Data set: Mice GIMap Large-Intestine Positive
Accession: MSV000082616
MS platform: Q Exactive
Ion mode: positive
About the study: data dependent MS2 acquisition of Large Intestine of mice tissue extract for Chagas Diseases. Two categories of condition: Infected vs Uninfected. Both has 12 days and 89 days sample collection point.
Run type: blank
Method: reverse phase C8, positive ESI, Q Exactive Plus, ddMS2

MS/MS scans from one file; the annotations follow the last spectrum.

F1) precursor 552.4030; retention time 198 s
57.070=23 C4H9+; 60.081=7 C3H10N+; 62.060=25 C2H8NO+; 67.055=6 C5H7+; 71.086=13 C5H11+;
85.101=6 C6H13+; 86.096=27 C5H12N+; 95.085=12 C7H11+; 98.985=7 H4O4P+; 104.107=60 C5H14NO+;
124.999=10 C2H6O4P+; 155.011=7 C3H8O5P+; 184.073=45 C5H15NO4P+; 380.388=11 C25H50NO+; 411.384=100 C26H51O3+
F2) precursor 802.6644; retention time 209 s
60.081=6 C3H10N+; 71.073=4; 86.096=31 C5H12N+; 98.984=4; 104.107=2;
125.000=22 C2H6O4P+; 184.073=100 C5H15NO4P+; 185.077=3
F3) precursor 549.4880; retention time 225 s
55.055=38 C4H7+; 57.070=41 C4H9+; 60.920=6; 67.054=31 C5H7+; 69.070=37 C5H9+;
71.086=13 C5H11+; 79.054=7 C6H7+; 81.070=40 C6H9+; 83.086=23 C6H11+; 85.101=9 C6H13+;
93.070=11 C7H9+; 93.882=5; 95.085=44 C7H11+; 97.101=19 C7H13+; 109.101=8 C8H13+;
121.101=8 C9H13+; 135.117=6 C10H15+; 184.074=6; 221.117=5 C13H17O3+; 298.162=5;
317.317=5; 534.174=6; 549.486=100 C35H65O4+ precursor

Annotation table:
F1 (552.4030): Composition C28H59NO7P+; not identified further.
F2 (802.6644): Lipid: PC O-38:1 (C46H92NO7P, [M+H]+).
F3 (549.4880): Ion formula probably C35H65O4+. Class: Glycerolipids.
